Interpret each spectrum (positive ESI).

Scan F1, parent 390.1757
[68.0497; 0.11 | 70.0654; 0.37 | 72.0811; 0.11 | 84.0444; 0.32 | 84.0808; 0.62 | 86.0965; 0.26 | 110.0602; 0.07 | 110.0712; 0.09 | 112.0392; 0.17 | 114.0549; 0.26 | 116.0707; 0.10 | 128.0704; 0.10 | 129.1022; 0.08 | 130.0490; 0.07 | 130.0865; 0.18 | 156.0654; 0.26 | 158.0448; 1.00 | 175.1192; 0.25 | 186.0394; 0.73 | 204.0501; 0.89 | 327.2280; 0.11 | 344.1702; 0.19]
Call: Ion formula probably C17H28NO9+. (p = 0.52). Observed at 2.3 min.
Peak formulas, by exact mass: 68.0497 C4H6N+; 70.0654 C4H8N+; 72.0811 C4H10N+; 84.0444 C4H6NO+; 84.0808 C5H10N+; 86.0965 C5H12N+; 110.0602 C6H8NO+; 112.0392 C5H6NO2+; 114.0549 C5H8NO2+; 116.0707 C5H10NO2+; 128.0704 C6H10NO2+; 130.0490 C5H8NO3+; 130.0865 C6H12NO2+; 156.0654 C7H10NO3+; 158.0448 C6H8NO4+; 186.0394 C7H8NO5+; 204.0501 C7H10NO6+ (C10H18O3 lost); 344.1702 C16H26NO7+ (CH2O2 lost)

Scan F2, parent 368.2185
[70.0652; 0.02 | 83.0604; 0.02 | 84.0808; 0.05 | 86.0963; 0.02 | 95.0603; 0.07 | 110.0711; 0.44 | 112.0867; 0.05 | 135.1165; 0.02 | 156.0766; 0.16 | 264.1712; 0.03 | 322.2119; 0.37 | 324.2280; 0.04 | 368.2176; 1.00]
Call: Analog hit: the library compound | CCCCCCCC(C)NC(Cc1cnc[nH]1)C(=O)O | [M+H]+ | delta +86.0004 | +C3H2O3. Ion C18H30N3O5+, neutral C18H29N3O5. The link is tentative. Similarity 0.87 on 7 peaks. Observed at 2.3 min.
Peak formulas, by exact mass: 83.0604 C4H7N2+; 95.0603 C5H7N2+; 110.0711 C5H8N3+; 112.0867 C5H10N3+; 156.0766 C6H10N3O2+; 322.2119 C17H28N3O3+ (CH2O2 lost); 324.2280 C17H30N3O3+ (CO2 lost); 368.2176 C18H30N3O5+ precursor

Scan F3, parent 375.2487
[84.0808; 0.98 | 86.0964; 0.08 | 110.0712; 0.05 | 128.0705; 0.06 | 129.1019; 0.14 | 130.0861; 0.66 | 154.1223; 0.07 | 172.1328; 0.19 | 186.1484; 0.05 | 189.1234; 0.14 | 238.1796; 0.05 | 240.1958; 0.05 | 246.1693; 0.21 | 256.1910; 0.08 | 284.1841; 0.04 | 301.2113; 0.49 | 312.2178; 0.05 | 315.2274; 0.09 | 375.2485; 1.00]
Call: Ion C18H35N2O6+, likely [M+H]+ of C18H34N2O6; structure open. Class: Carboxylic acids and derivatives. (p = 0.95). Observed at 2.5 min.
Peak formulas, by exact mass: 84.0808 C5H10N+; 86.0964 C5H12N+; 128.0705 C6H10NO2+; 129.1019 C6H13N2O+; 130.0861 C6H12NO2+; 154.1223 C9H16NO+; 172.1328 C9H18NO2+; 186.1484 C10H20NO2+ (C8H15NO4 lost); 189.1234 C8H17N2O3+ (C10H18O3 lost); 238.1796 C14H24NO2+ (C4H11NO4 lost); 240.1958 C14H26NO2+ (C4H9NO4 lost); 246.1693 C12H24NO4+ (C6H11NO2 lost); 256.1910 C14H26NO3+ (C4H9NO3 lost); 301.2113 C15H29N2O4+ (C3H6O2 lost); 312.2178 C17H30NO4+ (CH5NO2 lost); 315.2274 C16H31N2O4+ (C2H4O2 lost); 375.2485 C18H35N2O6+ precursor

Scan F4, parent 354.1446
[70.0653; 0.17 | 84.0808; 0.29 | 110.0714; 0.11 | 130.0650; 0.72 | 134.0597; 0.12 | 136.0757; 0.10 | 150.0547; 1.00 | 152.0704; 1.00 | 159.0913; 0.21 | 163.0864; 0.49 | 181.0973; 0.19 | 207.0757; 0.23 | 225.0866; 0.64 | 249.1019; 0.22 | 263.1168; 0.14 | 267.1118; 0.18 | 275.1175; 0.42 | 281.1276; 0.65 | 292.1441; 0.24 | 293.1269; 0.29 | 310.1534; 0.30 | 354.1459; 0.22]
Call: Ion C19H20N3O4+, likely [M+H]+ of C19H19N3O4; structure open. (p = 0.87). Observed at 2.5 min.
Peak formulas, by exact mass: 70.0653 C4H8N+; 84.0808 C5H10N+; 110.0714 C5H8N3+; 130.0650 C9H8N+; 134.0597 C8H8NO+; 136.0757 C8H10NO+; 150.0547 C8H8NO2+; 152.0704 C8H10NO2+; 159.0913 C10H11N2+ (C9H9NO4 lost); 163.0864 C9H11N2O+ (C10H9NO3 lost); 181.0973 C9H13N2O2+ (C10H7NO2 lost); 207.0757 C10H11N2O3+ (C9H9NO lost); 225.0866 C10H13N2O4+ (C9H7N lost); 249.1019 C16H13N2O+ (C3H7NO3 lost); 263.1168 C17H15N2O+ (C2H5NO3 lost); 267.1118 C16H15N2O2+ (C3H5NO2 lost); 275.1175 C18H15N2O+ (CH5NO3 lost); 281.1276 C17H17N2O2+ (C2H3NO2 lost); 292.1441 C18H18N3O+ (CH2O3 lost); 354.1459 C19H20N3O4+ precursor
Possible structures for C19H19N3O4 [M+H]+ (probability): Cc1ncc(CO)c(C2NC(C(=O)O)Cc3c2[nH]c2ccccc32)c1O (0.46); Cc1ncc(CO)c(C=NC(Cc2c[nH]c3ccccc23)C(=O)O)c1O (0.09); O=C(O)C1=CC(=CC=NC(Cc2c[nH]c3ccccc23)C(=O)O)CCN1 (0.03); none of these (0.42)

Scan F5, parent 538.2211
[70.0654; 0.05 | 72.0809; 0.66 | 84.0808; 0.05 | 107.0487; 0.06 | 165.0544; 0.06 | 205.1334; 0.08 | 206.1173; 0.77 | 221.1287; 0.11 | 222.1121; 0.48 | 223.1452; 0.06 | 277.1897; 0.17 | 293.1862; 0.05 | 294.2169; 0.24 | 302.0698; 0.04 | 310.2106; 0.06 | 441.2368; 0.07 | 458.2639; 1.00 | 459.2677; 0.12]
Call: Ion C25H36N3O8S+, likely [M+H]+ of C25H35N3O8S; structure open. (p = 0.94). Observed at 2.6 min.
Peak formulas, by exact mass: 70.0654 C4H8N+; 72.0809 C4H10N+; 84.0808 C5H10N+; 107.0487 C7H7O+; 165.0544 C9H9O3+; 205.1334 C12H17N2O+; 206.1173 C12H16NO2+; 221.1287 C12H17N2O2+; 222.1121 C12H16NO3+; 293.1862 C16H25N2O3+; 294.2169 C16H28N3O2+; 302.0698 C12H16NO6S+; 441.2368 C25H33N2O5+ (H3NO3S lost); 458.2639 C25H36N3O5+ (SO3 lost)

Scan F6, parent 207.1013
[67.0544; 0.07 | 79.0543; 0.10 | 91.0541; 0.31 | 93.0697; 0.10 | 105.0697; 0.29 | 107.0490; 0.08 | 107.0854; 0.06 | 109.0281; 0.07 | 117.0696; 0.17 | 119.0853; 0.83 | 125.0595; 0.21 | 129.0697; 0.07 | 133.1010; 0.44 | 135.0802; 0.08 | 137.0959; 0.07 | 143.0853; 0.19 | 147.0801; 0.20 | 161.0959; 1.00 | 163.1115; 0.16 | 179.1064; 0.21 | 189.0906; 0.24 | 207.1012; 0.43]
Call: Level 3: related to the [M+H]+ ion of Terrecyclic Acid, C=C1C(=O)CC2C3CCC(C(=O)O)C12CC3(C)C, with -C3H6 (-42.0470 Da). So [M+H]+ of C12H14O3. Treat the relationship as a lead only. Observed at 2.7 min.
Peak formulas, by exact mass: 79.0543 C6H7+ (C6H8O3 lost); 91.0541 C7H7+ (C5H8O3 lost); 93.0697 C7H9+ (C5H6O3 lost); 105.0697 C8H9+ (C4H6O3 lost); 107.0854 C8H11+ (C4H4O3 lost); 109.0281 C6H5O2+ (C6H10O lost); 117.0696 C9H9+ (C3H6O3 lost); 119.0853 C9H11+ (C3H4O3 lost); 129.0697 C10H9+ (C2H6O3 lost); 133.1010 C10H13+ (C2H2O3 lost); 135.0802 C9H11O+ (C3H4O2 lost); 143.0853 C11H11+ (CH2O2 + H2O lost); 147.0801 C10H11O+ (C2H4O2 lost); 161.0959 C11H13O+ (CH2O2 lost); 179.1064 C11H15O2+ (CO lost); 189.0906 C12H13O2+ (H2O lost); 207.1012 C12H15O3+ precursor

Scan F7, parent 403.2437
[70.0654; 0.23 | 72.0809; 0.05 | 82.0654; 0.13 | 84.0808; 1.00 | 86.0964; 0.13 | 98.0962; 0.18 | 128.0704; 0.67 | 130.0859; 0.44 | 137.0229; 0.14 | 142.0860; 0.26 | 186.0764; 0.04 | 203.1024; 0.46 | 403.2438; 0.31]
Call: Best formula C19H34N2O7 as [M+H]+; not identified further. Observed at 2.7 min.
Peak formulas, by exact mass: 70.0654 C4H8N+; 72.0809 C4H10N+; 82.0654 C5H8N+; 84.0808 C5H10N+; 86.0964 C5H12N+; 98.0962 C6H12N+; 128.0704 C6H10NO2+; 130.0859 C6H12NO2+; 137.0229 C7H5O3+; 142.0860 C7H12NO2+; 186.0764 C8H12NO4+; 203.1024 C8H15N2O4+; 403.2438 C19H35N2O7+ precursor

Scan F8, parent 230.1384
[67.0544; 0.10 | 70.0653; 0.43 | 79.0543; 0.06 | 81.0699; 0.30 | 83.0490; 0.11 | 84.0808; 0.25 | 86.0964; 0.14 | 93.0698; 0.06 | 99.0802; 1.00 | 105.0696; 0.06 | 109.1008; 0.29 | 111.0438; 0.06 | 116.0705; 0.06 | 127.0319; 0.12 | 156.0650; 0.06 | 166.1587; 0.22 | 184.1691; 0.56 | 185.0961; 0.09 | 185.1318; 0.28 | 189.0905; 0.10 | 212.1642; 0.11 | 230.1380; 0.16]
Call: The ion is C11H20NO4+. (p = 0.97). Observed at 2.7 min.
Peak formulas, by exact mass: 67.0544 C5H7+ (C6H13NO4 lost); 70.0653 C4H8N+ (C7H12O4 lost); 79.0543 C6H7+ (C5H13NO4 lost); 81.0699 C6H9+ (C5H11NO4 lost); 83.0490 C5H7O+ (C6H13NO3 lost); 84.0808 C5H10N+ (C6H10O4 lost); 86.0964 C5H12N+ (C6H8O4 lost); 93.0698 C7H9+ (C4H11NO4 lost); 99.0802 C6H11O+ (C5H9NO3 lost); 105.0696 C8H9+ (C3H11NO4 lost); 109.1008 C8H13+ (C3H7NO4 lost); 111.0438 C6H7O2+ (C5H13NO2 lost); 116.0705 C5H10NO2+ (C6H10O2 lost); 156.0650 C7H10NO3+ (C4H10O lost); 230.1380 C11H20NO4+ precursor

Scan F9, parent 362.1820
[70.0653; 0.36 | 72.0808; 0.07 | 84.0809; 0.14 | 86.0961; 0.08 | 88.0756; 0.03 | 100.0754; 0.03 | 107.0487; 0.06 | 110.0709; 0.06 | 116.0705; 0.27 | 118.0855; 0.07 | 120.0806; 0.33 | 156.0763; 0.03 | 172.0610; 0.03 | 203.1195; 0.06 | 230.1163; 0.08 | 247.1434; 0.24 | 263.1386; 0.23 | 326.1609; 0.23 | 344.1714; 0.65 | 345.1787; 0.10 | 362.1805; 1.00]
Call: C17H24N5O4+ fits the precursor and fragments; [M+H]+ of C17H23N5O4. Structure not assigned. Observed at 2.8 min.
Peak formulas, by exact mass: 70.0653 C4H8N+; 72.0808 C4H10N+; 84.0809 C5H10N+; 86.0961 C5H12N+; 88.0756 C4H10NO+; 100.0754 C5H10NO+; 107.0487 C7H7O+; 110.0709 C5H8N3+; 116.0705 C5H10NO2+; 118.0855 C5H12NO2+; 120.0806 C8H10N+; 156.0763 C6H10N3O2+; 230.1163 C12H14N4O+•; 247.1434 C14H19N2O2+ (C3H5N3O2 lost); 263.1386 C14H19N2O3+ (C3H5N3O lost); 326.1609 C17H20N5O2+ (2 H2O lost); 344.1714 C17H22N5O3+ (H2O lost); 345.1787 C17H23N5O3+•; 362.1805 C17H24N5O4+ precursor

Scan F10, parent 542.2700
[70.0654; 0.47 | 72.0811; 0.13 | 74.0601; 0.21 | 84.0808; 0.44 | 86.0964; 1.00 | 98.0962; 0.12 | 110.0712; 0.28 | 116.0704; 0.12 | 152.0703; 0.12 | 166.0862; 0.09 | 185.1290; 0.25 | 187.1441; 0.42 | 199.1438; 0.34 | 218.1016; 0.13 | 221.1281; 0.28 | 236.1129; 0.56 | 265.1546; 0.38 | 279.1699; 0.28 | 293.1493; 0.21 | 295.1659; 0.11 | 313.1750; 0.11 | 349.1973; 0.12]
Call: Ion C25H40N3O10+, likely [M+H]+ of C25H39N3O10; structure open. Class: Carboxylic acids and derivatives. (p = 0.93). Observed at 2.8 min.
Peak formulas, by exact mass: 70.0654 C4H8N+; 72.0811 C4H10N+; 74.0601 C3H8NO+; 84.0808 C5H10N+; 86.0964 C5H12N+; 98.0962 C6H12N+; 110.0712 C5H8N3+; 116.0704 C5H10NO2+; 152.0703 C8H10NO2+; 166.0862 C9H12NO2+; 185.1290 C9H17N2O2+; 187.1441 C9H19N2O2+; 199.1438 C10H19N2O2+; 218.1016 C9H16NO5+; 221.1281 C12H17N2O2+; 236.1129 C9H18NO6+; 265.1546 C14H21N2O3+; 279.1699 C15H23N2O3+; 293.1493 C15H21N2O4+; 295.1659 C15H23N2O4+; 313.1750 C15H25N2O5+; 349.1973 C15H29N2O7+ (C10H11NO3 lost)
Possible structures for C25H39N3O10 [M+H]+ (probability): CC(C)CC(NC(=O)C(NCC(=O)C(O)C(O)C(O)CO)C(C)O)C(=O)NC(Cc1ccccc1)C(=O)O (in silico) (0.12); CCC(C)C(NC(=O)C(NCC(=O)C(O)C(O)C(O)CO)C(C)O)C(=O)NC(Cc1ccccc1)C(=O)O (in silico) (0.04); none of these (0.84)

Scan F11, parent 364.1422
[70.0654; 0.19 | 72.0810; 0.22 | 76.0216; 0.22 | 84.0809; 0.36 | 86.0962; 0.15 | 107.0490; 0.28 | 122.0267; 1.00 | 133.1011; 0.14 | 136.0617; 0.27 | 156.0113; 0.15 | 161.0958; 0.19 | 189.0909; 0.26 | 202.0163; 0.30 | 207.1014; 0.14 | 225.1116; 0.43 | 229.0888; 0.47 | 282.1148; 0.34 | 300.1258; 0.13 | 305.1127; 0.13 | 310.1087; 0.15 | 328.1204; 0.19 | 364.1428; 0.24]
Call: Ion formula probably C15H26NO7S+. (p = 0.50). Observed at 2.8 min.
Peak formulas, by exact mass: 70.0654 C4H8N+; 72.0810 C4H10N+; 76.0216 C2H6NS+; 84.0809 C5H10N+; 86.0962 C5H12N+; 107.0490 C7H7O+; 122.0267 C3H8NO2S+; 133.1011 C10H13+; 156.0113 C6H6NO2S+; 161.0958 C11H13O+; 189.0909 C12H13O2+ (C3H13NO5S lost); 202.0163 C7H8NO4S+ (C8H18O3 lost); 207.1014 C12H15O3+ (C3H11NO4S lost); 225.1116 C12H17O4+ (C3H9NO3S lost); 229.0888 C11H17O3S+ (C4H9NO4 lost); 282.1148 C14H20NO3S+ (CH6O4 lost); 300.1258 C14H22NO4S+ (CH2O2 + H2O lost); 328.1204 C15H22NO5S+ (2 H2O lost); 364.1428 C15H26NO7S+ precursor

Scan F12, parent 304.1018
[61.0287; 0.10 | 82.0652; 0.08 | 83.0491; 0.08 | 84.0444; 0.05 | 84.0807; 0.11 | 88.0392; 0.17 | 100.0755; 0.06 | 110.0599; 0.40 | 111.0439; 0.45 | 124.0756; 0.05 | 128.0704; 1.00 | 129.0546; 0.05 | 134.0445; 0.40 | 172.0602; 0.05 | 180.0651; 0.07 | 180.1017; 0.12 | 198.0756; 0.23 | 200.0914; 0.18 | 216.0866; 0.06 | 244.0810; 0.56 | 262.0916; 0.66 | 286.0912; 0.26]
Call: The ion is C12H18NO8+. (p = 0.99). Observed at 2.9 min.
Peak formulas, by exact mass: 61.0287 C2H5O2+; 82.0652 C5H8N+; 83.0491 C5H7O+; 84.0444 C4H6NO+; 84.0807 C5H10N+; 88.0392 C3H6NO2+; 100.0755 C5H10NO+; 110.0599 C6H8NO+ (C6H10O7 lost); 111.0439 C6H7O2+ (C6H11NO6 lost); 124.0756 C7H10NO+ (C5H8O7 lost); 128.0704 C6H10NO2+ (C6H8O6 lost); 129.0546 C6H9O3+ (C6H9NO5 lost); 134.0445 C4H8NO4+ (C8H10O4 lost); 172.0602 C7H10NO4+ (C5H8O4 lost); 180.0651 C9H10NO3+ (C3H8O5 lost); 180.1017 C10H14NO2+ (C2H4O6 lost); 198.0756 C9H12NO4+ (C3H6O4 lost); 200.0914 C9H14NO4+ (C3H4O4 lost); 216.0866 C9H14NO5+ (C3H4O3 lost); 244.0810 C10H14NO6+ (C2H4O2 lost); 262.0916 C10H16NO7+ (C2H2O lost); 286.0912 C12H16NO7+ (H2O lost)

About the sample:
Sample origin: Mus musculus
Mass spectrometer: Q Exactive
Study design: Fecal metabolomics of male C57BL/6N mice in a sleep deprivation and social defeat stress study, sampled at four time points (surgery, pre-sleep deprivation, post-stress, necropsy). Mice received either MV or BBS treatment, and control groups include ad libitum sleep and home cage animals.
Preparation in this study: Stool extracted with methanol-water (1:1); LC-MS/MS on Q Exactive, C18 reverse phase column, positive mode, sulfa drug internal standards.
Sleep: ad libitum
Extract: methanol-water (1:1)
Time: post stress
Strain: C57BL/6N
Material: stool
Latitude and longitude as deposited: 42.06 N, 87.67 W
Method: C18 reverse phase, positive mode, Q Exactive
Treatment: MV
Dataset: ONR Primary - Stool
